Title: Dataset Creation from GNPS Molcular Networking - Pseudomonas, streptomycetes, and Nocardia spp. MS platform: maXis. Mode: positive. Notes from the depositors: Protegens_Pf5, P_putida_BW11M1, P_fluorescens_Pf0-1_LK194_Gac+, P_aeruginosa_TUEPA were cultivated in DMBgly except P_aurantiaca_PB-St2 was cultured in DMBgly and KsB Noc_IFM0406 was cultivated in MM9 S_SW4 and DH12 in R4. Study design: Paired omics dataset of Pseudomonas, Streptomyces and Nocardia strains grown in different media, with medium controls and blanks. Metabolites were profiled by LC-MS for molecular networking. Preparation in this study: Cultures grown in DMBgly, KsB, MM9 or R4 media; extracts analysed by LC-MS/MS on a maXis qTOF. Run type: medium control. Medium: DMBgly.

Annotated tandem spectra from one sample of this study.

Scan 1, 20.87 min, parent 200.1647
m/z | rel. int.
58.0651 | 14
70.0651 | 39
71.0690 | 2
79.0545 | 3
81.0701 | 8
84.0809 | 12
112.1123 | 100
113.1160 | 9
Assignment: Likely formula C11H21NO2 ([M+H]+, ion C11H22NO2+).
Peak formulas, by exact mass: 58.0651 C3H8N+ (C8H14O2 lost) | 70.0651 C4H8N+ (C7H14O2 lost) | 81.0701 C6H9+ (C5H13NO2 lost) | 84.0809 C5H10N+ (C6H12O2 lost) | 112.1123 C7H14N+ (C4H8O2 lost)

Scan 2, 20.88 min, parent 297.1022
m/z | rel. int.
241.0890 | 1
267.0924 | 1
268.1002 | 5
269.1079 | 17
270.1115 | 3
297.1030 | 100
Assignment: Likely formula C20H12N2O ([M+H]+, ion C20H13N2O+).
Ranked candidates for C20H12N2O [M+H]+: 11% 14H-quinolino[3,2-c]acridin-5-one, O=c1c2ccccc2[nH]c2c1ccc1cc3ccccc3nc12 | 9% 14H-phenanthro[10,9-b]quinoxalin-1-one, O=c1cccc2c3ccccc3c3nc4ccccc4[nH]c3c12 | 4% O=Cc1cccc2cn3ccc4c5ccccc5nc-4c3cc12 (in silico) | 76% not listed
Peak formulas, by exact mass: 267.0924 C19H11N2+ (CH2O lost) | 268.1002 C19H12N2+• | 269.1079 C19H13N2+ (CO lost) | 297.1030 C20H13N2O+ precursor

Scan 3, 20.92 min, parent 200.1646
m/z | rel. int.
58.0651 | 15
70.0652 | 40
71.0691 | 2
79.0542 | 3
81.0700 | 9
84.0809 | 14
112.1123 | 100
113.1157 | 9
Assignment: Likely formula C11H21NO2 ([M+H]+, ion C11H22NO2+).
Peak formulas, by exact mass: 58.0651 C3H8N+ (C8H14O2 lost) | 70.0652 C4H8N+ (C7H14O2 lost) | 81.0700 C6H9+ (C5H13NO2 lost) | 84.0809 C5H10N+ (C6H12O2 lost) | 112.1123 C7H14N+ (C4H8O2 lost)

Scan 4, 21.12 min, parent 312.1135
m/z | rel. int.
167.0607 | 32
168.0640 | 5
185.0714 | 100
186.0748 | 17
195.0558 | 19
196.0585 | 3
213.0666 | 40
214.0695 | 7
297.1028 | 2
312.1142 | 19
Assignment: Likely formula C20H13N3O ([M+H]+, ion C20H14N3O+).
Ranked candidates for C20H13N3O [M+H]+: 16% (1H-Indol-3-yl)(9H-pyrido[3,4-b]indol-1-yl)methanone, O=C(c1c[nH]c2ccccc12)c1nccc2c1[nH]c1ccccc12 | 10% Marinoquinoline F, O=C(c1c[nH]c2ccccc12)c1nc2ccccc2c2cc[nH]c12 | 74% not listed
Peak formulas, by exact mass: 167.0607 C11H7N2+ (C9H7NO lost) | 185.0714 C11H9N2O+ (C9H5N lost) | 195.0558 C12H7N2O+ (C8H7N lost) | 312.1142 C20H14N3O+ precursor

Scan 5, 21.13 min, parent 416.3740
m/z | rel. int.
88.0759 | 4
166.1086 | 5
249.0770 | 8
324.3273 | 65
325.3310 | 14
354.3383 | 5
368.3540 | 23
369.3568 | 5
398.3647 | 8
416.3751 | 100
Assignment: Likely formula C24H49NO4 ([M+H]+, ion C24H50NO4+).
Peak formulas, by exact mass: 88.0759 C4H10NO+ | 166.1086 C6H16NO4+ | 324.3273 C21H42NO+ (C3H8O3 lost) | 354.3383 C22H44NO2+ (C2H6O2 lost) | 368.3540 C23H46NO2+ (CH4O2 lost) | 398.3647 C24H48NO3+ (H2O lost) | 416.3751 C24H50NO4+ precursor

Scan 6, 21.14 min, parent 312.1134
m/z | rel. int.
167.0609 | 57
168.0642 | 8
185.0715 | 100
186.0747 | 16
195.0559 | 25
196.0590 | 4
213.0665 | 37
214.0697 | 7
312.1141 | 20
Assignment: Likely formula C20H13N3O ([M+H]+, ion C20H14N3O+).
Ranked candidates for C20H13N3O [M+H]+: 16% (1H-Indol-3-yl)(9H-pyrido[3,4-b]indol-1-yl)methanone, O=C(c1c[nH]c2ccccc12)c1nccc2c1[nH]c1ccccc12 | 10% Marinoquinoline F, O=C(c1c[nH]c2ccccc12)c1nc2ccccc2c2cc[nH]c12 | 74% not listed
Peak formulas, by exact mass: 167.0609 C11H7N2+ (C9H7NO lost) | 185.0715 C11H9N2O+ (C9H5N lost) | 195.0559 C12H7N2O+ (C8H7N lost) | 312.1141 C20H14N3O+ precursor

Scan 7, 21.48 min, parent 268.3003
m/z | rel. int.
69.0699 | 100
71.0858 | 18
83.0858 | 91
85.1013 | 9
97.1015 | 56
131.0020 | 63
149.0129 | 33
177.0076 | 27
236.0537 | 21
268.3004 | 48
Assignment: Ion formula C18H38N+; adduct and structure open.
Peak formulas, by exact mass: 69.0699 C5H9+ (C13H29N lost) | 71.0858 C5H11+ (C13H27N lost) | 83.0858 C6H11+ (C12H27N lost) | 85.1013 C6H13+ (C12H25N lost) | 97.1015 C7H13+ (C11H25N lost) | 268.3004 C18H38N+ precursor

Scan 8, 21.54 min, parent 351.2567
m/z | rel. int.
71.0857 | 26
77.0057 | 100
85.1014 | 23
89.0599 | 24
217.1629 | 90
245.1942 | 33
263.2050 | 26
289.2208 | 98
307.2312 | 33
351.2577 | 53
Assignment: Level 4: C18H39O4S+.
Peak formulas, by exact mass: 71.0857 C5H11+ | 77.0057 C2H5OS+ | 85.1014 C6H13+ | 217.1629 C12H25OS+ (C6H14O3 lost) | 245.1942 C14H29OS+ (C4H10O3 lost) | 263.2050 C14H31O2S+ (C4H8O2 lost) | 289.2208 C16H33O2S+ (C2H6O2 lost) | 307.2312 C16H35O3S+ (C2H4O lost) | 351.2577 C18H39O4S+ precursor

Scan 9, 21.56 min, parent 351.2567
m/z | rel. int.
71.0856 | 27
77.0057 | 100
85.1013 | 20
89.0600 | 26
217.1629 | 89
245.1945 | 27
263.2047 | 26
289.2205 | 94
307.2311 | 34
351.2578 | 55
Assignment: Precursor ion composition C18H39O4S+; no structure assigned.
Peak formulas, by exact mass: 71.0856 C5H11+ | 77.0057 C2H5OS+ | 85.1013 C6H13+ | 217.1629 C12H25OS+ (C6H14O3 lost) | 245.1945 C14H29OS+ (C4H10O3 lost) | 263.2047 C14H31O2S+ (C4H8O2 lost) | 289.2205 C16H33O2S+ (C2H6O2 lost) | 307.2311 C16H35O3S+ (C2H4O lost) | 351.2578 C18H39O4S+ precursor

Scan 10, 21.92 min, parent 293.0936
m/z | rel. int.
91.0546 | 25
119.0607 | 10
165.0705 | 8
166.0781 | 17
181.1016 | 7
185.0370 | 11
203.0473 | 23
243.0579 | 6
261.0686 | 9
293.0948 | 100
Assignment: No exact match. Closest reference: Tri-o-tolyl phosphate, Cc1ccccc1OP(=O)(Oc1ccccc1C)Oc1ccccc1C ([M+H]+ 369.1250), shifted by -76.0313 (-C6H4). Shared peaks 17, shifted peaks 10. That gives C15H17O4P ([M+H]+). The formula is firmer than the structure.
Peak formulas, by exact mass: 91.0546 C7H7+ | 165.0705 C13H9+ (C2H9O4P lost) | 166.0781 C13H10+• | 181.1016 C14H13+ (CH5O4P lost) | 185.0370 C8H10O3P+ (C7H8O lost) | 203.0473 C8H12O4P+ (C7H6 lost) | 261.0686 C14H14O3P+ (CH4O lost) | 293.0948 C15H18O4P+ precursor

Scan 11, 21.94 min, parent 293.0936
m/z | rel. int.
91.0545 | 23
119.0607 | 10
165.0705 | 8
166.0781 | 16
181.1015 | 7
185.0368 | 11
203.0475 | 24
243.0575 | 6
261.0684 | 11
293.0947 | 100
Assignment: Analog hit: Tri-o-tolyl phosphate | Cc1ccccc1OP(=O)(Oc1ccccc1C)Oc1ccccc1C | [M+H]+ | delta -76.0313 | -C6H4. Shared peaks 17, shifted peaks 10. So [M+H]+ of C15H17O4P. The scaffold is a hypothesis.
Peak formulas, by exact mass: 91.0545 C7H7+ | 165.0705 C13H9+ (C2H9O4P lost) | 166.0781 C13H10+• | 181.1015 C14H13+ (CH5O4P lost) | 185.0368 C8H10O3P+ (C7H8O lost) | 203.0475 C8H12O4P+ (C7H6 lost) | 261.0684 C14H14O3P+ (CH4O lost) | 293.0947 C15H18O4P+ precursor

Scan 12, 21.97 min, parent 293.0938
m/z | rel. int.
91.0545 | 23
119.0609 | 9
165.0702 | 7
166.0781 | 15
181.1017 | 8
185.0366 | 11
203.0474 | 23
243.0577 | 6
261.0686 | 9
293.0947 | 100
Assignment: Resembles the [M+H]+ spectrum of Tri-o-tolyl phosphate (Cc1ccccc1OP(=O)(Oc1ccccc1C)Oc1ccccc1C, m/z 369.1250); the precursor differs by -C6H4. (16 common, 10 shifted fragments) That gives C15H17O4P ([M+H]+). Treat the relationship as a lead only.
Peak formulas, by exact mass: 91.0545 C7H7+ | 165.0702 C13H9+ (C2H9O4P lost) | 166.0781 C13H10+• | 181.1017 C14H13+ (CH5O4P lost) | 185.0366 C8H10O3P+ (C7H8O lost) | 203.0474 C8H12O4P+ (C7H6 lost) | 261.0686 C14H14O3P+ (CH4O lost) | 293.0947 C15H18O4P+ precursor

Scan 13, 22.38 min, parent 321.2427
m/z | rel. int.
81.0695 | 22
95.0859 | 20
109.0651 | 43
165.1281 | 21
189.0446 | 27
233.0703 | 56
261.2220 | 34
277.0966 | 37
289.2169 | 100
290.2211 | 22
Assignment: Likely formula C20H32O3 ([M+H]+, ion C20H33O3+).
Peak formulas, by exact mass: 81.0695 C6H9+ | 95.0859 C7H11+ | 109.0651 C7H9O+ | 165.1281 C11H17O+ (C9H16O2 lost) | 261.2220 C18H29O+ (C2H4O2 lost) | 289.2169 C19H29O2+ (CH4O lost)

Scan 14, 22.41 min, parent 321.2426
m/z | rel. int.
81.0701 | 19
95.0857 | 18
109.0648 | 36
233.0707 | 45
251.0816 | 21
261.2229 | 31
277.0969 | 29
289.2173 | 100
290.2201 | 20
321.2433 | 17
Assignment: Likely formula C20H32O3 ([M+H]+, ion C20H33O3+).
Peak formulas, by exact mass: 81.0701 C6H9+ | 95.0857 C7H11+ | 109.0648 C7H9O+ | 261.2229 C18H29O+ (C2H4O2 lost) | 289.2173 C19H29O2+ (CH4O lost) | 321.2433 C20H33O3+ precursor

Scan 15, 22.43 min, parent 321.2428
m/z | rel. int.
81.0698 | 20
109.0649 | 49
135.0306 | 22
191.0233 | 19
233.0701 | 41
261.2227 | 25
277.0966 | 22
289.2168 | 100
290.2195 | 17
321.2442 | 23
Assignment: Likely formula C20H32O3 ([M+H]+, ion C20H33O3+).
Peak formulas, by exact mass: 81.0698 C6H9+ | 109.0649 C7H9O+ | 261.2227 C18H29O+ (C2H4O2 lost) | 289.2168 C19H29O2+ (CH4O lost) | 321.2442 C20H33O3+ precursor

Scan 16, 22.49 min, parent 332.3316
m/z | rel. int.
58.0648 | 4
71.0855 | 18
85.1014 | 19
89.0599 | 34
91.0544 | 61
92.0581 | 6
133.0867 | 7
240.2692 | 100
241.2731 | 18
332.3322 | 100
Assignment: [M]+ of C23H42N: Benzyl-dimethyl-tetradecylammonium, CCCCCCCCCCCCCC[N+](C)(C)Cc1ccccc1, or an isomer much like it. Class: Benzene and substituted derivatives.
Ranked candidates for C23H42N [M]+: 91% Benzyl-dimethyl-tetradecylammonium, CCCCCCCCCCCCCC[N+](C)(C)Cc1ccccc1 | 9% not listed
Peak formulas, by exact mass: 58.0648 C3H8N+ | 71.0855 C5H11+ | 85.1014 C6H13+ | 91.0544 C7H7+ | 240.2692 C16H34N+ (C7H8 lost) | 332.3322 C23H42N+ precursor

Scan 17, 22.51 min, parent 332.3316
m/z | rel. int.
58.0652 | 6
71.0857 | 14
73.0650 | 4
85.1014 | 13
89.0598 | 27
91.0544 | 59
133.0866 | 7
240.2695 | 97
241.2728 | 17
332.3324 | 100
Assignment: [M]+ of C23H42N: Benzyl-dimethyl-tetradecylammonium, CCCCCCCCCCCCCC[N+](C)(C)Cc1ccccc1, or an isomer much like it.
Ranked candidates for C23H42N [M]+: 91% Benzyl-dimethyl-tetradecylammonium, CCCCCCCCCCCCCC[N+](C)(C)Cc1ccccc1 | 9% not listed
Peak formulas, by exact mass: 58.0652 C3H8N+ | 71.0857 C5H11+ | 85.1014 C6H13+ | 91.0544 C7H7+ | 240.2695 C16H34N+ (C7H8 lost) | 332.3324 C23H42N+ precursor

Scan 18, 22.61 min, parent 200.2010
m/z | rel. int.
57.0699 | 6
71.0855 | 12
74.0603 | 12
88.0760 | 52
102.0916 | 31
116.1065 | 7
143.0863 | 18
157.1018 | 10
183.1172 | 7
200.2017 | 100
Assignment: Likely formula C12H25NO ([M+H]+, ion C12H26NO+).
Ranked candidates for C12H25NO [M+H]+: 47% Dodecanamide, CCCCCCCCCCCC(N)=O | 53% not listed
Peak formulas, by exact mass: 57.0699 C4H9+ (C8H17NO lost) | 71.0855 C5H11+ (C7H15NO lost) | 74.0603 C3H8NO+ (C9H18 lost) | 88.0760 C4H10NO+ (C8H16 lost) | 102.0916 C5H12NO+ (C7H14 lost) | 116.1065 C6H14NO+ (C6H12 lost) | 200.2017 C12H26NO+ precursor

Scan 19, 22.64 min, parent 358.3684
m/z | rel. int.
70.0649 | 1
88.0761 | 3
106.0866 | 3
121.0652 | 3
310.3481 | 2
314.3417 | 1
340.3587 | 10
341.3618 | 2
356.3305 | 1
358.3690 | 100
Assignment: Ion formula C22H48NO2+; adduct and structure open.
Peak formulas, by exact mass: 310.3481 C21H44N+ (CH4O2 lost) | 314.3417 C20H44NO+ (C2H4O lost) | 340.3587 C22H46NO+ (H2O lost) | 358.3690 C22H48NO2+ precursor

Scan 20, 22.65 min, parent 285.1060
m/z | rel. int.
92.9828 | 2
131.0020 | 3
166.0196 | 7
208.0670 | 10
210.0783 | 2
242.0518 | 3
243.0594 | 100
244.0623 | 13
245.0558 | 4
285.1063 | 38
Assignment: Likely formula C16H16N2OS ([M+H]+, ion C16H17N2OS+).
Ranked candidates for C16H16N2OS [M+H]+: 12% CC(C)n1c(=O)sc2cc(Nc3ccccc3)ccc21 (in silico) | 3% CCCn1c(=O)sc2cc(Nc3ccccc3)ccc21 (in silico) | 85% not listed
Peak formulas, by exact mass: 208.0670 C10H12N2OS+• | 243.0594 C13H11N2OS+ (C3H6 lost) | 285.1063 C16H17N2OS+ precursor

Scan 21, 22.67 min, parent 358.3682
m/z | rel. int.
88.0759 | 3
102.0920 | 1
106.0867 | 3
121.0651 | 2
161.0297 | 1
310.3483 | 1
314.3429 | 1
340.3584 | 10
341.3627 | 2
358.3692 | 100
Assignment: Ion formula C22H48NO2+; adduct and structure open.
Peak formulas, by exact mass: 310.3483 C21H44N+ (CH4O2 lost) | 314.3429 C20H44NO+ (C2H4O lost) | 340.3584 C22H46NO+ (H2O lost) | 358.3692 C22H48NO2+ precursor

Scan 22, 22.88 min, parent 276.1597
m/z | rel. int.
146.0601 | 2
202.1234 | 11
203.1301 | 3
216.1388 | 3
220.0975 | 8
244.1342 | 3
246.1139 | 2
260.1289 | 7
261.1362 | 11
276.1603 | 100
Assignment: Likely formula C16H21NO3 ([M+H]+, ion C16H22NO3+).
Peak formulas, by exact mass: 146.0601 C9H8NO+ (C7H14O2 lost) | 202.1234 C13H16NO+ (C3H6O2 lost) | 203.1301 C13H17NO+• | 216.1388 C14H18NO+ (C2H4O2 lost) | 220.0975 C12H14NO3+ (C4H8 lost) | 244.1342 C15H18NO2+ (CH4O lost) | 246.1139 C14H16NO3+ (C2H6 lost) | 260.1289 C15H18NO3+ (CH4 lost) | 261.1362 C15H19NO3+• | 276.1603 C16H22NO3+ precursor

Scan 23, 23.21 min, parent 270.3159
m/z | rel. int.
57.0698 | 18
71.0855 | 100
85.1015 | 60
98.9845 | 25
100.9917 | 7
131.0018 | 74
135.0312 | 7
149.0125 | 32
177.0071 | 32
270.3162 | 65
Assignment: Ion formula C18H40N+; adduct and structure open. Class: Organonitrogen compounds.
Peak formulas, by exact mass: 57.0698 C4H9+ | 71.0855 C5H11+ (C13H29N lost) | 85.1015 C6H13+ (C12H27N lost) | 270.3162 C18H40N+ precursor

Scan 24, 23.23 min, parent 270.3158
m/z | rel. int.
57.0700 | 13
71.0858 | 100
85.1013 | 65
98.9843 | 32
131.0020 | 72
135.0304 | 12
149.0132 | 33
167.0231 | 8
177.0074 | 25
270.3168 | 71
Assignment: Ion formula C18H40N+; adduct and structure open.
Peak formulas, by exact mass: 57.0700 C4H9+ | 71.0858 C5H11+ (C13H29N lost) | 85.1013 C6H13+ (C12H27N lost) | 270.3168 C18H40N+ precursor

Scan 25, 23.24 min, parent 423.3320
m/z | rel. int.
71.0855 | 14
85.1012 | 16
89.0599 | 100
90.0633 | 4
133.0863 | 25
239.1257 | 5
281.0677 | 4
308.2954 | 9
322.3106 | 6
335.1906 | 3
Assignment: Likely formula C22H46O7 ([M+H]+, ion C22H47O7+).
Ranked candidates for C22H46O7 [M+H]+: 54% CCCCCCCCCCOCCOCCOCCOCCOCCOCCO | 46% not listed
Peak formulas, by exact mass: 71.0855 C5H11+ | 85.1012 C6H13+ | 89.0599 C4H9O2+ | 133.0863 C6H13O3+

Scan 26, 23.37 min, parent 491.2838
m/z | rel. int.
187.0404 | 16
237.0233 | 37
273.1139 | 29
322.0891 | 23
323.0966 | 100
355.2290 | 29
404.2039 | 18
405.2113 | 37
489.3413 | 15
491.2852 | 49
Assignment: No confident match or formula.

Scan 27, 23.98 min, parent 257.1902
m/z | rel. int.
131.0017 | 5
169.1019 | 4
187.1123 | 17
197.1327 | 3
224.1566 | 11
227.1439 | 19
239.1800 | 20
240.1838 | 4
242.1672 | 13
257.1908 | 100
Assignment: Ion formula C18H25O+; adduct and structure open.
Peak formulas, by exact mass: 169.1019 C13H13+ (C5H12O lost) | 187.1123 C13H15O+ (C5H10 lost) | 197.1327 C15H17+ (C3H8O lost) | 224.1566 C17H20+• | 227.1439 C16H19O+ (C2H6 lost) | 239.1800 C18H23+ (H2O lost) | 242.1672 C17H22O+• | 257.1908 C18H25O+ precursor

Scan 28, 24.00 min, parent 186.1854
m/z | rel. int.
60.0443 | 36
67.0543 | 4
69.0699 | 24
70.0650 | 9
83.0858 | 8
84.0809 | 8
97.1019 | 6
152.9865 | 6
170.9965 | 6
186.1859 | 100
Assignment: Likely formula C11H23NO ([M+H]+, ion C11H24NO+).
Peak formulas, by exact mass: 60.0443 C2H6NO+ (C9H18 lost) | 67.0543 C5H7+ (C6H17NO lost) | 69.0699 C5H9+ (C6H15NO lost) | 70.0650 C4H8N+ (C7H16O lost) | 83.0858 C6H11+ (C5H13NO lost) | 84.0809 C5H10N+ (C6H14O lost) | 97.1019 C7H13+ (C4H11NO lost) | 186.1859 C11H24NO+ precursor

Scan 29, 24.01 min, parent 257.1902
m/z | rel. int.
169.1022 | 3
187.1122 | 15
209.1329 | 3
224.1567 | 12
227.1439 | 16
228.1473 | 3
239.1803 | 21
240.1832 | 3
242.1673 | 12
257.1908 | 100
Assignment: Ion formula C18H25O+; adduct and structure open.
Peak formulas, by exact mass: 169.1022 C13H13+ (C5H12O lost) | 187.1122 C13H15O+ (C5H10 lost) | 209.1329 C16H17+ (C2H8O lost) | 224.1567 C17H20+• | 227.1439 C16H19O+ (C2H6 lost) | 239.1803 C18H23+ (H2O lost) | 242.1673 C17H22O+• | 257.1908 C18H25O+ precursor

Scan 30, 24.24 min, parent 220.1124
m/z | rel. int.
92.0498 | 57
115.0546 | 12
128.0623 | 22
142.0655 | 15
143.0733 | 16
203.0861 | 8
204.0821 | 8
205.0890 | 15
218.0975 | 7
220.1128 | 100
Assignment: Ion formula C16H14N+; adduct and structure open.
Peak formulas, by exact mass: 92.0498 C6H6N+ (C10H8 lost) | 115.0546 C9H7+ (C7H7N lost) | 128.0623 C10H8+• | 142.0655 C10H8N+ (C6H6 lost) | 143.0733 C10H9N+• | 203.0861 C16H11+ (NH3 lost) | 204.0821 C15H10N+ (CH4 lost) | 205.0890 C15H11N+• | 220.1128 C16H14N+ precursor
